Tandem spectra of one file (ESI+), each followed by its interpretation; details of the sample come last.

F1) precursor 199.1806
199.181 (28) precursor; 176.969 (10); 100.076 (29) C5H10NO+; 83.086 (7) C6H11+; 74.097 (100) C4H12N+; 72.045 (8) C3H6NO+; 61.011 (15)
Annotation?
Likely formula C11H22N2O ([M+H]+, ion C11H23N2O+). Retention 54 s.
Chance of each structure for C11H22N2O [M+H]+: 3-cyclohexyl-1,1-diethylurea, CCN(CC)C(=O)NC1CCCCC1, p=0.20; other, p=0.80

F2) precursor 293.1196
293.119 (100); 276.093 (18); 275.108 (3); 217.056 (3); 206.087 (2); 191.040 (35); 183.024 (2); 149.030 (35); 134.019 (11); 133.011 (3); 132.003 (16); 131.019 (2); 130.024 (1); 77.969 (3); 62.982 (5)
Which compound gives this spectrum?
Not annotated. Retention 33 s.

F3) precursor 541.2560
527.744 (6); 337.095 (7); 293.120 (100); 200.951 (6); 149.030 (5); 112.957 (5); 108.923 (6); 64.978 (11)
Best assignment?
Unassigned. Retention 32 s.

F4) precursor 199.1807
199.180 (25) precursor; 176.970 (7); 152.952 (5); 100.076 (28) C5H10NO+; 83.086 (7) C6H11+; 74.097 (100) C4H12N+; 72.045 (6) C3H6NO+; 61.011 (8)
Best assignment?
Likely formula C11H22N2O ([M+H]+, ion C11H23N2O+). Retention 48 s.
Chance of each structure for C11H22N2O [M+H]+: 3-cyclohexyl-1,1-diethylurea, CCN(CC)C(=O)NC1CCCCC1, p=0.20; other, p=0.80

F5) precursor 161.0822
161.083 (100) precursor; 134.071 (21) C7H8N3+; 133.065 (36); 121.064 (27) C6H7N3+•; 120.056 (89) C6H6N3+; 119.061 (21) C7H7N2+; 111.056 (9); 108.056 (7) C5H6N3+; 96.045 (25); 95.061 (22) C5H7N2+; 93.045 (77) C5H5N2+; 92.050 (10) C6H6N+; 79.030 (19) C4H3N2+; 69.045 (10) C3H5N2+; 68.050 (46) C4H6N+; 67.030 (11) C3H3N2+; 66.035 (8) C4H4N+; 54.035 (15) C3H4N+
Annotation?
Ion formula C8H9N4+; adduct and structure open. Retention 12 s.

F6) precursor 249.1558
249.156 (17) precursor; 232.129 (5) C9H18N3O4+; 214.119 (6) C9H16N3O3+; 147.076 (31) C5H11N2O3+ (*CC(=O)NN(C)CC(=O)O); 128.071 (6) C6H10NO2+; 105.066 (37) C3H9N2O2+; 101.071 (14) C4H9N2O+; 86.061 (75) C4H8NO+; 85.077 (29) C4H9N2+; 68.050 (100) C4H6N+; 59.061 (6) C2H7N2+
Best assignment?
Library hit: Negamycin; C9H20N4O4; [M+H]+; CN(CC(=O)O)NC(=O)CC(N)CC(O)CN. Retention 36 s.

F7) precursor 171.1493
171.149 (83) precursor; 89.072 (100) C3H9N2O+; 83.086 (23) C6H11+; 72.045 (85) C3H6NO+; 55.055 (9) C4H7+
What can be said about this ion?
Likely formula C9H18N2O ([M+H]+, ion C9H19N2O+). Retention 46 s.
Chance of each structure for C9H18N2O [M+H]+: 3-Cyclohexyl-1,1-dimethylurea, CN(C)C(=O)NC1CCCCC1, p=0.14; other, p=0.86

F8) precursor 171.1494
171.149 (92) precursor; 148.977 (14); 130.967 (5); 89.071 (100) C3H9N2O+; 83.086 (24) C6H11+; 72.045 (87) C3H6NO+; 55.055 (8) C4H7+
Identity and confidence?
Likely formula C9H18N2O ([M+H]+, ion C9H19N2O+). Retention 57 s.
Chance of each structure for C9H18N2O [M+H]+: 3-Cyclohexyl-1,1-dimethylurea, CN(C)C(=O)NC1CCCCC1, p=0.14; other, p=0.86

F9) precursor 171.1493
171.149 (91) precursor; 148.977 (7); 89.071 (100) C3H9N2O+; 83.086 (27) C6H11+; 72.045 (87) C3H6NO+; 55.055 (10) C4H7+
What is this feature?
Likely formula C9H18N2O ([M+H]+, ion C9H19N2O+). Retention 51 s.
Chance of each structure for C9H18N2O [M+H]+: 3-Cyclohexyl-1,1-dimethylurea, CN(C)C(=O)NC1CCCCC1, p=0.14; other, p=0.86

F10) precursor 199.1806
199.181 (26) precursor; 100.076 (30) C5H10NO+; 83.086 (7) C6H11+; 74.097 (100) C4H12N+; 72.045 (7) C3H6NO+
Best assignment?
Likely formula C11H22N2O ([M+H]+, ion C11H23N2O+). Likely class: Organic carbonic acids and derivatives. Retention 35 s.
Chance of each structure for C11H22N2O [M+H]+: 3-cyclohexyl-1,1-diethylurea, CCN(CC)C(=O)NC1CCCCC1, p=0.20; other, p=0.80

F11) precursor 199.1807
199.181 (25) precursor; 100.076 (31) C5H10NO+; 83.086 (8) C6H11+; 74.097 (100) C4H12N+; 72.045 (6) C3H6NO+
Which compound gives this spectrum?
Likely formula C11H22N2O ([M+H]+, ion C11H23N2O+). Retention 26 s.
Chance of each structure for C11H22N2O [M+H]+: 3-cyclohexyl-1,1-diethylurea, CCN(CC)C(=O)NC1CCCCC1, p=0.20; other, p=0.80

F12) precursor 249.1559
249.156 (16) precursor; 232.129 (6) C9H18N3O4+; 214.119 (5) C9H16N3O3+; 147.077 (30) C5H11N2O3+ (*CC(=O)NN(C)CC(=O)O); 128.071 (5) C6H10NO2+; 105.066 (34) C3H9N2O2+; 101.071 (14) C4H9N2O+; 86.061 (75) C4H8NO+; 85.077 (28) C4H9N2+; 68.050 (100) C4H6N+; 59.061 (5) C2H7N2+
What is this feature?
Putatively Negamycin (C9H20N4O4, [M+H]+): CN(CC(=O)O)NC(=O)CC(N)CC(O)CN. Retention 47 s.

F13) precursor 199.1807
199.181 (25) precursor; 194.943 (6); 100.076 (29) C5H10NO+; 83.086 (8) C6H11+; 74.097 (100) C4H12N+; 72.045 (6) C3H6NO+; 69.070 (5) C5H9+; 55.055 (4) C4H7+
Which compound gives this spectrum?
Likely formula C11H22N2O ([M+H]+, ion C11H23N2O+). Likely class: Organic carbonic acids and derivatives. Retention 21 s.
Chance of each structure for C11H22N2O [M+H]+: 3-cyclohexyl-1,1-diethylurea, CCN(CC)C(=O)NC1CCCCC1, p=0.20; other, p=0.80

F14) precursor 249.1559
249.156 (14) precursor; 232.129 (5) C9H18N3O4+; 217.996 (8); 214.119 (5) C9H16N3O3+; 147.077 (28) C5H11N2O3+ (*CC(=O)NN(C)CC(=O)O); 128.071 (7) C6H10NO2+; 105.066 (37) C3H9N2O2+; 101.071 (12) C4H9N2O+; 86.061 (70) C4H8NO+; 85.077 (26) C4H9N2+; 68.050 (100) C4H6N+; 59.061 (5) C2H7N2+
Annotation?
[M+H]+, C9H20N4O4, CN(CC(=O)O)NC(=O)CC(N)CC(O)CN, Negamycin [level 2]. Retention 53 s.

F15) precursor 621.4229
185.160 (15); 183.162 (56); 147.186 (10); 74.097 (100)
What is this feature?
Not annotated. Retention 42 s.

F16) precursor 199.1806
199.181 (23) precursor; 100.076 (33) C5H10NO+; 83.086 (8) C6H11+; 74.097 (100) C4H12N+; 72.045 (7) C3H6NO+; 69.070 (5) C5H9+
What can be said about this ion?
Likely formula C11H22N2O ([M+H]+, ion C11H23N2O+). Likely class: Organic carbonic acids and derivatives. Retention 16 s.
Chance of each structure for C11H22N2O [M+H]+: 3-cyclohexyl-1,1-diethylurea, CCN(CC)C(=O)NC1CCCCC1, p=0.20; other, p=0.80

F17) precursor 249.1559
249.156 (18) precursor; 232.129 (6) C9H18N3O4+; 214.119 (7) C9H16N3O3+; 188.926 (58); 186.928 (5); 170.916 (23); 152.951 (4); 147.076 (34) C5H11N2O3+ (*CC(=O)NN(C)CC(=O)O); 128.071 (6) C6H10NO2+; 105.066 (36) C3H9N2O2+; 101.071 (15) C4H9N2O+; 86.061 (78) C4H8NO+; 85.077 (28) C4H9N2+; 68.050 (100) C4H6N+; 59.061 (6) C2H7N2+
Which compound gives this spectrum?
[M+H]+ of C9H20N4O4: Negamycin, CN(CC(=O)O)NC(=O)CC(N)CC(O)CN. Likely class: Carboxylic acids and derivatives. Retention 41 s.
Chance of each structure for C9H20N4O4 [M+H]+: Negamycin, CN(CC(=O)O)NC(=O)CC(N)CC(O)CN, p=0.92; other, p=0.08

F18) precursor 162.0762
162.076 (71) precursor; 144.066 (72) C6H10NO3+; 126.055 (14) C6H8NO2+; 115.039 (38) C5H7O3+; 114.055 (10) C5H8NO2+; 98.060 (15) C5H8NO+; 97.029 (11) C5H5O2+; 96.045 (11) C5H6NO+; 86.061 (19) C4H8NO+; 85.029 (11) C4H5O2+; 84.045 (100) C4H6NO+; 72.045 (40) C3H6NO+; 71.930 (12); 69.034 (19) C4H5O+; 68.050 (9) C4H6N+; 60.045 (24) C2H6NO+; 56.050 (13) C3H6N+; 55.935 (13)
What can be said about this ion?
Ion formula C6H12NO4+; adduct and structure open. Retention 47 s.

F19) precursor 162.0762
162.076 (71) precursor; 144.066 (79) C6H10NO3+; 138.986 (22); 126.055 (15) C6H8NO2+; 116.972 (9); 115.039 (32) C5H7O3+; 114.055 (11) C5H8NO2+; 98.060 (17) C5H8NO+; 97.029 (15) C5H5O2+; 96.045 (11) C5H6NO+; 86.061 (16) C4H8NO+; 85.029 (9) C4H5O2+; 84.045 (100) C4H6NO+; 72.045 (37) C3H6NO+; 69.034 (16) C4H5O+; 68.050 (12) C4H6N+; 60.045 (26) C2H6NO+; 56.050 (15) C3H6N+
What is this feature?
Ion formula C6H12NO4+; adduct and structure open. Retention 52 s.

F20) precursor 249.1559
249.155 (14) precursor; 232.128 (6); 224.218 (7); 147.077 (29) C5H11N2O3+ (*CC(=O)NN(C)CC(=O)O); 128.071 (7) C6H10NO2+; 105.066 (32) C3H9N2O2+; 101.071 (17) C4H9N2O+; 86.061 (81) C4H8NO+; 85.076 (27) C4H9N2+; 82.066 (6); 68.050 (100) C4H6N+
Identity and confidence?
C9H20N4O4, seen as [M+H]+. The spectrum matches Negamycin, CN(CC(=O)O)NC(=O)CC(N)CC(O)CN (MSI level 2). Retention 58 s.

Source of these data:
Mass spectrometer: Q Exactive HF
Preparation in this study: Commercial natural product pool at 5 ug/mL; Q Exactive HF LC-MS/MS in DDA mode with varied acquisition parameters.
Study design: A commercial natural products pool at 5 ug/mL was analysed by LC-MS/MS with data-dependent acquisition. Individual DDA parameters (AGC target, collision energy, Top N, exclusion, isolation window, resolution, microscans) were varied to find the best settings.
Dose: 5 ug/mL
Method: DDA, apex trigger off
Material: commercial natural products pool
Title: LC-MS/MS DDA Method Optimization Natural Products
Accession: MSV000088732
